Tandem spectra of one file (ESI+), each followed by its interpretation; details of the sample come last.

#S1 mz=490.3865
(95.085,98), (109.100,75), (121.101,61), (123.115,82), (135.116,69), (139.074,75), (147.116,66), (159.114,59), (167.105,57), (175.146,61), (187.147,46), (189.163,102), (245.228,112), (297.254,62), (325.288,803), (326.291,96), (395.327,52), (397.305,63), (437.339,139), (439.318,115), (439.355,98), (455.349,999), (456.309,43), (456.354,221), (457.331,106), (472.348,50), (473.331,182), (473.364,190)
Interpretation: C30H52NO4+; most likely C30H48O4 as [M+NH4]+. No structure assigned. Elutes at 10.0 min.
Peak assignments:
95.085 = C7H11+
109.100 = C8H13+
123.115 = C9H15+
135.116 = C10H15+
139.074 = C8H11O2+
147.116 = C11H15+
167.105 = C10H15O2+
175.146 = C13H19+
187.147 = C14H19+
189.163 = C14H21+
245.228 = C18H29+
297.254 = C22H33+
325.288 = C24H37+
395.327 = C28H43O+ (loss of C2H9NO3)
397.305 = C27H41O2+ (loss of C3H11NO2)
437.339 = C30H45O2+ (loss of 2 H2O + NH3)
455.349 = C30H47O3+ (loss of H2O + NH3)
473.364 = C30H49O4+ (loss of NH3)

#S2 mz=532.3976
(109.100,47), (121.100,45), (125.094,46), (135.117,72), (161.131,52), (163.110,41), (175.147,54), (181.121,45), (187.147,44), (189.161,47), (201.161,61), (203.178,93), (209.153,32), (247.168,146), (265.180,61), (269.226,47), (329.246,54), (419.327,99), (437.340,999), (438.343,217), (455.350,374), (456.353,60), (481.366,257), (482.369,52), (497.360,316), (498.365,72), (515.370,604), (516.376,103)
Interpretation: C32H54NO5+; most likely C32H50O5 as [M+NH4]+. No structure assigned. Elutes at 9.9 min.
Peak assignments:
109.100 = C8H13+
125.094 = C8H13O+
135.117 = C10H15+
163.110 = C11H15O+
175.147 = C13H19+
181.121 = C11H17O2+
187.147 = C14H19+
189.161 = C14H21+
203.178 = C15H23+
247.168 = C16H23O2+
265.180 = C16H25O3+
269.226 = C20H29+
329.246 = C22H33O2+
419.327 = C30H43O+
437.340 = C30H45O2+ (loss of C2H9NO3)
455.350 = C30H47O3+ (loss of C2H7NO2)
497.360 = C32H49O4+ (loss of H2O + NH3)
515.370 = C32H51O5+ (loss of NH3)

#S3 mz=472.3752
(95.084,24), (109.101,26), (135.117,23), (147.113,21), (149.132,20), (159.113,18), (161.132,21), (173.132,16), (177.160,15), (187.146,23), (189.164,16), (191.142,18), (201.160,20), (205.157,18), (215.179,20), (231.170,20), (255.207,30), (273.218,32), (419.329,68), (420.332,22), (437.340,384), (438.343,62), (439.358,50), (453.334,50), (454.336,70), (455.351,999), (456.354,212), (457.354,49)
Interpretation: C30H50NO3+; most likely C30H46O3 as [M+NH4]+. No structure assigned. Elutes at 10.0 min.
Peak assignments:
419.329 = C30H43O+ (loss of 2 H2O + NH3)
437.340 = C30H45O2+ (loss of H2O + NH3)
455.351 = C30H47O3+ (loss of NH3)

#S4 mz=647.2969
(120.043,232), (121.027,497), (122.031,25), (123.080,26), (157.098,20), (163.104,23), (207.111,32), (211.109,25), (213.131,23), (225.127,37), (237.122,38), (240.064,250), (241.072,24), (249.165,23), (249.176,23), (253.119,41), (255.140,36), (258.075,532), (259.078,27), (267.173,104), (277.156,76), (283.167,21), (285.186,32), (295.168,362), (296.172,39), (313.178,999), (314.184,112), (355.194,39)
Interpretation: C36H43N2O9+; most likely C36H39NO9 as [M+NH4]+. No structure assigned. Class: Prenol lipids. Elutes at 10.0 min.
Peak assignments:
120.043 = C7H6NO+
121.027 = C7H5O2+
240.064 = C14H10NO3+
258.075 = C14H12NO4+
267.173 = C19H23O+
295.168 = C20H23O2+
Structure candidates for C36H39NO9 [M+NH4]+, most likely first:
CC(=O)OC12C(OC(=O)c3ccccc3NC(=O)c3ccccc3O)C(C)C3(O)C4C=C(C)C(=O)C4C(O)C(C)=CC3C1C2(C)C (in silico) (0.10)
none of these (0.90)

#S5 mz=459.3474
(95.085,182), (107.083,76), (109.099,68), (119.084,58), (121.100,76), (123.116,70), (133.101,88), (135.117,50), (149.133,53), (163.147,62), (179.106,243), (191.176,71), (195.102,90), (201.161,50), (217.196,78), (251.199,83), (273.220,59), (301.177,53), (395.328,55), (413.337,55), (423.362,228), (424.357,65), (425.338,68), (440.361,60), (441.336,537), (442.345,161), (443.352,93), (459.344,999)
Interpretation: Composition C29H47O4+; not identified further. Elutes at 10.0 min.
Peak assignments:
95.085 = C7H11+
107.083 = C8H11+
109.099 = C8H13+
119.084 = C9H11+
123.116 = C9H15+
135.117 = C10H15+
163.147 = C12H19+
179.106 = C11H15O2+
195.102 = C11H15O3+
217.196 = C16H25+
251.199 = C16H27O2+
273.220 = C19H29O+
301.177 = C19H25O3+
395.328 = C28H43O+ (loss of CH2O2 + H2O)
413.337 = C28H45O2+ (loss of CH2O2)
441.336 = C29H45O3+ (loss of H2O)
459.344 = C29H47O4+ (precursor)

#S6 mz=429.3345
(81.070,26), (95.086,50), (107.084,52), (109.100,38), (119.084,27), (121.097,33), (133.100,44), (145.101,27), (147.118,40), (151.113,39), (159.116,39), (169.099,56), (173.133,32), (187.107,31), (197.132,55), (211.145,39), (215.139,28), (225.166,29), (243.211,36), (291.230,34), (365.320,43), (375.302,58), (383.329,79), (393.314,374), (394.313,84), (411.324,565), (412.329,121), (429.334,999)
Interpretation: Composition C28H45O3+; not identified further. Elutes at 9.9 min.
Peak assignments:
81.070 = C6H9+
95.086 = C7H11+
107.084 = C8H11+
109.100 = C8H13+
119.084 = C9H11+
145.101 = C11H13+
147.118 = C11H15+
151.113 = C10H15O+
159.116 = C12H15+
169.099 = C13H13+
173.133 = C13H17+
197.132 = C15H17+
225.166 = C17H21+
243.211 = C18H27+
291.230 = C19H31O2+
365.320 = C27H41+ (loss of CH2O2 + H2O)
375.302 = C28H39+ (loss of 3 H2O)
383.329 = C27H43O+ (loss of CH2O2)
393.314 = C28H41O+ (loss of 2 H2O)
411.324 = C28H43O2+ (loss of H2O)
429.334 = C28H45O3+ (precursor)

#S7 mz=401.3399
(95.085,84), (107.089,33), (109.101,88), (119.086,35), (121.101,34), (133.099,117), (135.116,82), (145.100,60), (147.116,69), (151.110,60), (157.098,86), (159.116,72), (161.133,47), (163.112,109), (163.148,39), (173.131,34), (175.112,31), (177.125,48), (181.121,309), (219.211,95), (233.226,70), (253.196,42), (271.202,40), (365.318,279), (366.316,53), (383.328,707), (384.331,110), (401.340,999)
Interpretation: Composition C27H45O2+; not identified further. Elutes at 9.8 min.
Peak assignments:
95.085 = C7H11+
109.101 = C8H13+
119.086 = C9H11+
135.116 = C10H15+
145.100 = C11H13+
147.116 = C11H15+
151.110 = C10H15O+
159.116 = C12H15+
163.112 = C11H15O+
163.148 = C12H19+
173.131 = C13H17+
175.112 = C12H15O+
177.125 = C12H17O+
181.121 = C11H17O2+
219.211 = C16H27+
233.226 = C17H29+
271.202 = C19H27O+
365.318 = C27H41+ (loss of 2 H2O)
383.328 = C27H43O+ (loss of H2O)
401.340 = C27H45O2+ (precursor)

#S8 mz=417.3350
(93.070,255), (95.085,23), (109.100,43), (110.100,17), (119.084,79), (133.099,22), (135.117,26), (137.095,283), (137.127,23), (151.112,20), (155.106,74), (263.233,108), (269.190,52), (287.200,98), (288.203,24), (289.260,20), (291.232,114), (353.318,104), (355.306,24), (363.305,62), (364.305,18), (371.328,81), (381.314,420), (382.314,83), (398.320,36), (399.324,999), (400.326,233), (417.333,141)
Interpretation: Composition C27H45O3+; not identified further. Elutes at 9.9 min.
Peak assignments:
93.070 = C7H9+
109.100 = C8H13+
119.084 = C9H11+
137.095 = C9H13O+
155.106 = C9H15O2+
263.233 = C18H31O+
287.200 = C19H27O2+
291.232 = C19H31O2+
353.318 = C26H41+ (loss of CH2O2 + H2O)
363.305 = C27H39+ (loss of 3 H2O)
371.328 = C26H43O+ (loss of CH2O2)
381.314 = C27H41O+ (loss of 2 H2O)
399.324 = C27H43O2+ (loss of H2O)
417.333 = C27H45O3+ (precursor)

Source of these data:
Organism or sample type: Euphorbia milii
Acquired on: Maxis II q-TOF
Preparation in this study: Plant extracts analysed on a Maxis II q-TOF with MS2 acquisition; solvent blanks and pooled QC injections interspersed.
Data set: Various plant parts
Keywords: Euphorbia, LC-MS
